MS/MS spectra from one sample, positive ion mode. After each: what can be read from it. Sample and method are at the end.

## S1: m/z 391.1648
[149.0233, 25] [C8H5O3+] [190.0600, 4] [355.1878, 100] [C20H28NaO4+ (loss of HCl)] [391.1645, 60] [C20H29ClNaO4+ (precursor)]
Annotation: Likely formula C20H29ClO4 ([M+Na]+, ion C20H29ClNaO4+). (p = 0.98). RT = 323 s

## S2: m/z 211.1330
[81.0705, 18] [C6H9+ (loss of C6H10O3)] [93.0705, 6] [C7H9+ (loss of C5H10O3)] [105.0705, 5] [C8H9+ (loss of C4H10O3)] [107.0859, 14] [C8H11+ (loss of C4H8O3)] [109.0652, 12] [C7H9O+ (loss of C5H10O2)] [123.0807, 12] [C8H11O+ (loss of C4H8O2)] [123.1171, 8] [C9H15+ (loss of C3H4O3)] [133.1013, 9] [C10H13+ (loss of C2H6O3)] [135.1171, 6] [C10H15+ (loss of C2H4O3)] [137.0598, 100] [C8H9O2+ (loss of C4H10O)] [137.0960, 9] [C9H13O+ (loss of C3H6O2)] [151.1117, 9] [C10H15O+ (loss of C2H4O2)] [152.1195, 12] [161.0958, 6] [C11H13O+ (loss of CH6O2)] [165.1275, 16] [C11H17O+ (loss of CH2O2)] [167.1430, 8] [C11H19O+ (loss of CO2)] [179.1070, 8] [C11H15O2+ (loss of CH4O)] [211.1326, 17] [C12H19O3+ (precursor)]
Annotation: Likely formula C12H18O3 ([M+H]+, ion C12H19O3+). (p = 0.97). RT = 329 s.
Possible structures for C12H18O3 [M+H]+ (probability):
Vanillyl butyl ether, CCCCOCc1ccc(O)c(OC)c1 (0.07)
methyl 2-butyl-4,5-dimethylfuran-3-carboxylate, CCCCc1oc(C)c(C)c1C(=O)OC (0.03)
none of these (0.90)

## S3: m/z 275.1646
[79.0548, 7] [C6H7+ (loss of C11H16O3)] [81.0705, 21] [C6H9+ (loss of C11H14O3)] [91.0547, 19] [C7H7+ (loss of C10H16O3)] [93.0703, 6] [C7H9+ (loss of C10H14O3)] [105.0702, 8] [C8H9+ (loss of C9H14O3)] [107.0859, 40] [C8H11+ (loss of C9H12O3)] [109.0652, 10] [C7H9O+ (loss of C10H14O2)] [117.0705, 5] [C9H9+ (loss of C8H14O3)] [119.0858, 6] [C9H11+ (loss of C8H12O3)] [121.1016, 5] [C9H13+ (loss of C8H10O3)] [123.1170, 4] [C9H15+ (loss of C8H8O3)] [125.0600, 9] [C7H9O2+ (loss of C10H14O)] [131.0858, 11] [C10H11+ (loss of C7H12O3)] [133.1013, 29] [C10H13+ (loss of C7H10O3)] [135.0806, 48] [C9H11O+ (loss of C8H12O2)] [137.0598, 100] [C8H9O2+ (loss of C9H14O)] [145.1012, 8] [C11H13+ (loss of C6H10O3)] [157.1013, 4] [C12H13+ (loss of C5H10O3)] [161.0964, 4] [C11H13O+ (loss of C6H10O2)] [163.0754, 40] [C10H11O2+ (loss of C7H12O)] [173.0964, 5] [C12H13O+ (loss of C5H10O2)] [177.0914, 5] [C11H13O2+ (loss of C6H10O)] [189.0913, 5] [C12H13O2+ (loss of C5H10O)] [239.1435, 5] [C17H19O+ (loss of 2 H2O)] [257.1541, 5] [C17H21O2+ (loss of H2O)] [275.1647, 7] [C17H23O3+ (precursor)]
Annotation: The ion is C17H23O3+. (p = 1.00). RT = 330 s

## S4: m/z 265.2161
[79.0549, 23] [C6H7+ (loss of C11H22O2)] [81.0705, 30] [C6H9+ (loss of C11H20O2)] [83.0498, 12] [C5H7O+ (loss of C12H22O)] [83.0861, 8] [C6H11+ (loss of C11H18O2)] [91.0547, 19] [C7H7+ (loss of C10H22O2)] [93.0703, 26] [C7H9+ (loss of C10H20O2)] [95.0497, 6] [C6H7O+ (loss of C11H22O)] [95.0860, 30] [C7H11+ (loss of C10H18O2)] [97.0653, 9] [C6H9O+ (loss of C11H20O)] [99.0809, 73] [C6H11O+ (loss of C11H18O)] [105.0702, 9] [C8H9+ (loss of C9H20O2)] [107.0859, 16] [C8H11+ (loss of C9H18O2)] [109.1016, 32] [C8H13+ (loss of C9H16O2)] [111.0808, 8] [C7H11O+ (loss of C10H18O)] [119.0854, 6] [C9H11+ (loss of C8H18O2)] [121.1011, 12] [C9H13+ (loss of C8H16O2)] [127.1120, 10] [C8H15O+ (loss of C9H14O)] [131.0855, 11] [C10H11+ (loss of C7H18O2)] [133.1014, 23] [C10H13+ (loss of C7H16O2)] [135.1170, 8] [C10H15+ (loss of C7H14O2)] [139.1117, 5] [C9H15O+ (loss of C8H14O)] [147.1167, 5] [C11H15+ (loss of C6H14O2)] [149.1317, 6] [151.1119, 14] [C10H15O+ (loss of C7H14O)] [153.1270, 15] [C10H17O+ (loss of C7H12O)] [229.1950, 5] [C17H25+ (loss of 2 H2O)] [247.2058, 8] [C17H27O+ (loss of H2O)] [265.2162, 100] [C17H29O2+ (precursor)]
Annotation: The ion is C17H29O2+. (p = 1.00). RT = 331 s

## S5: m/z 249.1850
[79.0549, 9] [C6H7+ (loss of C10H18O2)] [81.0706, 19] [C6H9+ (loss of C10H16O2)] [84.9604, 10] [91.0549, 6] [C7H7+ (loss of C9H18O2)] [93.0707, 8] [C7H9+ (loss of C9H16O2)] [95.0861, 11] [C7H11+ (loss of C9H14O2)] [107.0859, 10] [C8H11+ (loss of C8H14O2)] [109.0649, 5] [C7H9O+ (loss of C9H16O)] [109.1016, 5] [C8H13+ (loss of C8H12O2)] [111.0445, 17] [C6H7O2+ (loss of C10H18)] [121.1013, 9] [C9H13+ (loss of C7H12O2)] [125.0599, 6] [C7H9O2+ (loss of C9H16)] [125.9869, 6] [133.1014, 7] [C10H13+ (loss of C6H12O2)] [135.0808, 6] [C9H11O+ (loss of C7H14O)] [135.1174, 5] [C10H15+ (loss of C6H10O2)] [137.0598, 100] [C8H9O2+ (loss of C8H16)] [147.1169, 14] [C11H15+ (loss of C5H10O2)] [161.0962, 12] [C11H13O+ (loss of C5H12O)] [161.1330, 5] [C12H17+ (loss of C4H8O2)] [175.1120, 9] [C12H15O+ (loss of C4H10O)] [179.1439, 5] [C12H19O+ (loss of C4H6O)] [203.1802, 16] [C15H23+ (loss of CH2O2)] [213.1642, 6] [C16H21+ (loss of 2 H2O)] [221.1896, 8] [231.1398, 6] [231.1749, 18] [C16H23O+ (loss of H2O)] [249.1848, 29] [C16H25O2+ (precursor)]
Annotation: The ion is C16H25O2+. (p = 0.99). RT = 334 s

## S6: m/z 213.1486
[83.0498, 4] [C5H7O+ (loss of C7H14O2)] [93.0704, 9] [C7H9+ (loss of C5H12O3)] [95.0860, 10] [C7H11+ (loss of C5H10O3)] [107.0859, 19] [C8H11+ (loss of C4H10O3)] [111.0444, 100] [C6H7O2+ (loss of C6H14O)] [125.0599, 22] [C7H9O2+ (loss of C5H12O)] [135.0806, 15] [C9H11O+ (loss of C3H10O2)] [135.1169, 28] [C10H15+ (loss of C2H6O3)] [139.0754, 6] [C8H11O2+ (loss of C4H10O)] [145.1012, 21] [C11H13+ (loss of CH8O3)] [153.1274, 7] [C10H17O+ (loss of C2H4O2)] [163.1118, 33] [C11H15O+ (loss of CH6O2)] [181.1223, 61] [C11H17O2+ (loss of CH4O)] [195.1379, 6] [C12H19O2+ (loss of H2O)]
Annotation: The ion is C12H21O3+. (p = 1.00). RT = 336 s

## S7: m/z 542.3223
[86.0970, 14] [C5H12N+] [104.1074, 100] [C5H14NO+] [146.9818, 17] [C2H5NaO4P+] [337.2757, 9] [C21H37O3+] [483.2479, 65] [542.3211, 19] [C26H50NNaO7P+ (precursor)]
Annotation: Likely formula C26H50NO7P ([M+Na]+, ion C26H50NNaO7P+). Likely class: Glycerophospholipids. (p = 0.99). RT = 347 s

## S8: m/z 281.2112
[79.0552, 9] [C6H7+] [81.0705, 16] [C6H9+] [83.0500, 5] [C5H7O+ (loss of C12H22O2)] [83.0865, 7] [C6H11+ (loss of C11H18O3)] [91.0548, 26] [C7H7+ (loss of C10H22O3)] [93.0708, 8] [C7H9+ (loss of C10H20O3)] [95.0501, 6] [C6H7O+ (loss of C11H22O2)] [95.0860, 10] [C7H11+ (loss of C10H18O3)] [99.0809, 100] [C6H11O+ (loss of C11H18O2)] [105.0703, 10] [C8H9+ (loss of C9H20O3)] [107.0496, 29] [C7H7O+ (loss of C10H22O2)] [107.0862, 8] [C8H11+ (loss of C9H18O3)] [109.1020, 7] [C8H13+ (loss of C9H16O3)] [119.0862, 7] [C9H11+ (loss of C8H18O3)] [121.1019, 7] [C9H13+ (loss of C8H16O3)] [123.0812, 8] [C8H11O+ (loss of C9H18O2)] [129.0701, 11] [C10H9+ (loss of C7H20O3)] [135.1172, 7] [C10H15+ (loss of C7H14O3)] [137.0966, 5] [C9H13O+ (loss of C8H16O2)] [145.1016, 8] [C11H13+ (loss of C6H16O3)] [147.1169, 18] [C11H15+ (loss of C6H14O3)] [149.0961, 9] [C10H13O+ (loss of C7H16O2)] [151.1116, 24] [C10H15O+ (loss of C7H14O2)] [163.1119, 33] [C11H15O+ (loss of C6H14O2)] [165.1275, 54] [C11H17O+ (loss of C6H12O2)] [175.1121, 20] [245.1897, 9] [263.2004, 31] [C17H27O2+ (loss of H2O)]
Annotation: The ion is C17H29O3+. (p = 1.00). RT = 359 s

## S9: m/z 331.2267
[99.0809, 20] [C6H11O+] [117.0700, 6] [C9H9+] [131.0857, 12] [C10H11+] [151.1117, 16] [C10H15O+ (loss of C11H16O2)] [155.0860, 7] [C12H11+ (loss of C9H20O3)] [185.0968, 4] [C13H13O+ (loss of C8H18O2)] [199.1117, 9] [C14H15O+ (loss of C7H16O2)] [201.1274, 5] [C14H17O+ (loss of C7H14O2)] [233.1534, 10] [C15H21O2+ (loss of C6H10O)] [265.1797, 100] [C16H25O3+ (loss of C5H6)] [299.2006, 4] [C20H27O2+ (loss of CH4O)] [331.2254, 7] [C21H31O3+ (precursor)]
Annotation: The ion is C21H31O3+. (p = 1.00). RT = 363 s

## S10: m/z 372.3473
[81.0706, 70] [C6H9+] [83.0861, 81] [C6H11+] [93.0706, 17] [C7H9+] [95.0860, 78] [C7H11+] [97.1016, 100] [C7H13+] [107.0861, 13] [C8H11+] [109.1015, 43] [C8H13+] [111.1173, 42] [C8H15+] [119.0857, 15] [C9H11+] [121.1012, 24] [C9H13+] [123.1171, 29] [C9H15+] [125.1326, 15] [C9H17+] [133.1014, 21] [C10H13+] [135.1169, 26] [C10H15+] [137.1326, 13] [C10H17+] [147.1168, 25] [C11H15+] [149.1323, 14] [C11H17+] [151.1483, 12] [C11H19+] [161.1326, 17] [C12H17+] [175.1479, 20] [C13H19+ (loss of C9H27NO3)] [189.1637, 12] [C14H21+ (loss of C8H25NO3)] [193.1589, 12] [C13H21O+ (loss of C9H25NO2)] [301.2893, 30] [C22H37+ (loss of H9NO3)] [319.2995, 59] [C22H39O+ (loss of 2 H2O + NH3)] [336.3257, 28] [337.3105, 12] [C22H41O2+ (loss of H2O + NH3)] [354.3365, 24] [C22H44NO2+ (loss of H2O)] [355.3191, 14]
Annotation: The ion is C22H46NO3+. (p = 1.00). RT = 374 s

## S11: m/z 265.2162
[79.0550, 35] [C6H7+ (loss of C11H22O2)] [81.0706, 38] [C6H9+ (loss of C11H20O2)] [83.0499, 14] [C5H7O+ (loss of C12H22O)] [83.0865, 9] [C6H11+ (loss of C11H18O2)] [91.0549, 24] [C7H7+ (loss of C10H22O2)] [93.0704, 37] [C7H9+ (loss of C10H20O2)] [95.0861, 26] [C7H11+ (loss of C10H18O2)] [99.0809, 96] [C6H11O+ (loss of C11H18O)] [105.0704, 13] [C8H9+ (loss of C9H20O2)] [107.0857, 19] [C8H11+ (loss of C9H18O2)] [109.1014, 37] [C8H13+ (loss of C9H16O2)] [111.0804, 9] [C7H11O+ (loss of C10H18O)] [117.0702, 9] [C9H9+ (loss of C8H20O2)] [119.0855, 7] [C9H11+ (loss of C8H18O2)] [121.1017, 18] [C9H13+ (loss of C8H16O2)] [127.1121, 15] [C8H15O+ (loss of C9H14O)] [128.9534, 9] [131.0859, 5] [C10H11+ (loss of C7H18O2)] [133.1016, 30] [C10H13+ (loss of C7H16O2)] [135.1173, 11] [C10H15+ (loss of C7H14O2)] [137.1329, 7] [C10H17+ (loss of C7H12O2)] [145.1015, 5] [C11H13+ (loss of C6H16O2)] [149.1334, 6] [C11H17+ (loss of C6H12O2)] [151.1119, 16] [C10H15O+ (loss of C7H14O)] [153.1277, 26] [C10H17O+ (loss of C7H12O)] [165.1282, 7] [C11H17O+ (loss of C6H12O)] [173.1326, 5] [265.2162, 100] [C17H29O2+ (precursor)]
Annotation: The ion is C17H29O2+. (p = 1.00). RT = 419 s

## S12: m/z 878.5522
[86.0970, 44] [C5H12N+] [146.9822, 12] [C2H5NaO4P+] [184.0734, 29] [695.4859, 100] [819.4796, 28] [C43H73NaO11P+ (loss of C3H9N)] [878.5534, 16] [C46H82NNaO11P+ (precursor)]
Annotation: Likely formula C46H82NO11P ([M+Na]+, ion C46H82NNaO11P+). Likely class: Glycerophospholipids. (p = 0.97). RT = 423 s

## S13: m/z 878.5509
[86.0969, 44] [C5H12N+] [146.9820, 8] [C2H5NaO4P+] [184.0733, 25] [227.7810, 4] [338.9870, 4] [448.7142, 5] [578.6916, 5] [650.5127, 4] [695.4858, 100] [775.5541, 6] [819.4777, 43] [844.6650, 5] [878.5479, 16] [C46H82NNaO11P+ (precursor)]
Annotation: Likely formula C46H82NO11P ([M+Na]+, ion C46H82NNaO11P+). Likely class: Glycerophospholipids. (p = 0.96). RT = 453 s

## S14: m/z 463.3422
[79.0549, 41] [C6H7+] [81.0343, 6] [C5H5O+] [81.0705, 50] [C6H9+] [83.0863, 18] [C6H11+] [85.1020, 24] [C6H13+] [91.0553, 5] [C7H7+] [91.1022, 5] [95.0500, 11] [C6H7O+] [95.0860, 90] [C7H11+] [97.1021, 10] [C7H13+] [105.0704, 79] [C8H9+] [105.9629, 4] [107.0496, 100] [C7H7O+] [109.0652, 13] [C7H9O+] [109.1016, 19] [C8H13+] [123.0807, 43] [C8H11O+] [123.1170, 8] [C9H15+] [133.0651, 24] [C9H9O+] [151.0755, 61] [C9H11O2+] [239.2369, 15] [C16H31O+] [307.2465, 6] [313.2751, 33] [C19H37O3+ (loss of C9H10O2)] [355.2826, 8] [367.2849, 13] [C22H39O4+ (loss of C6H8O)] [450.0530, 6] [463.3418, 94] [C28H47O5+ (precursor)]
Annotation: The ion is C28H47O5+. (p = 0.92). RT = 466 s

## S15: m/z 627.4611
[81.0705, 15] [C6H9+] [83.0498, 7] [C5H7O+] [85.1018, 13] [C6H13+] [91.0549, 11] [C7H7+] [95.0860, 22] [C7H11+] [109.1016, 10] [C8H13+] [117.0702, 17] [C9H9+] [129.0700, 14] [C10H9+] [131.0858, 8] [C10H11+] [141.0699, 8] [C11H9+] [143.0856, 8] [C11H11+] [145.1016, 8] [C11H13+] [149.0963, 43] [C10H13O+] [155.0852, 7] [C12H11+] [157.1014, 13] [C12H13+] [171.1166, 11] [C13H15+] [181.1010, 11] [C14H13+] [183.1169, 10] [C14H15+] [195.1171, 13] [C15H15+] [199.1117, 18] [C14H15O+] [213.1277, 11] [C15H17O+] [251.1797, 10] [C19H23+] [261.1644, 10] [C20H21+] [279.1746, 20] [C20H23O+] [297.1853, 16] [C20H25O2+] [313.2736, 100] [C19H37O3+] [371.2209, 9] [609.4496, 9]
Annotation: Tentative composition C39H63O6+. (p = 0.53). RT = 473 s

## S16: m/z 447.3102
[81.0705, 8] [C6H9+] [95.0861, 84] [C7H11+] [109.1015, 11] [C8H13+] [123.1171, 7] [C9H15+] [127.0755, 6] [C7H11O2+] [137.1322, 5] [C10H17+] [145.1013, 7] [C11H13+] [191.1066, 9] [C12H15O2+] [207.2107, 9] [C15H27+] [257.2264, 7] [C19H29+ (loss of C8H14O5)] [303.2319, 100] [C20H31O2+ (loss of C7H12O3)] [321.2426, 5] [C20H33O3+ (loss of C7H10O2)]
Annotation: The ion is C27H43O5+. (p = 0.96). RT = 498 s.
Possible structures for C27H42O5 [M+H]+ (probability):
CC(C)CCCC(C)C1CCC2C(=CC(=O)OC3(C)CCC(O)CC3=O)C(=O)CCC21C (0.19)
none of these (0.81)

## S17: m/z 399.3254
[95.0857, 7] [C7H11+] [145.1015, 5] [C11H13+] [173.0961, 72] [C12H13O+] [175.1117, 32] [C12H15O+] [187.1124, 6] [C13H15O+] [191.1067, 100] [C12H15O2+] [201.1283, 6] [C14H17O+ (loss of C13H26O)] [213.1273, 9] [C15H17O+ (loss of C12H26O)] [215.1427, 11] [227.1421, 7] [229.1587, 7] [C16H21O+ (loss of C11H22O)] [241.1596, 5] [C17H21O+ (loss of C10H22O)] [381.3152, 51] [C27H41O+ (loss of H2O)] [399.3252, 34] [C27H43O2+ (precursor)]
Annotation: Likely formula C27H42O2 ([M+H]+, ion C27H43O2+). Likely class: Steroids and steroid derivatives. (p = 0.91). RT = 564 s.
Possible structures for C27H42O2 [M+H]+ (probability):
CC(C)CCCC(C)C1CCC2C3=C(CCC21C)C1(C)CCC(O)CC1=CC3=O (0.44)
CC1=C(C=CC2=CCCC3(C)C2CCC3C(C)CCCC(C)C)CC(O)CC1=O (0.06)
none of these (0.50)

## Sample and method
Organism or sample type: Stachytarpheta cayennensis
Mass spectrometer: Q Exactive
This injection: material: plant; extract: methanol-water (4:1); latitude and longitude as deposited: 21.64 N, 158.07 W; method: C18 reverse phase, positive mode, Q Exactive
Data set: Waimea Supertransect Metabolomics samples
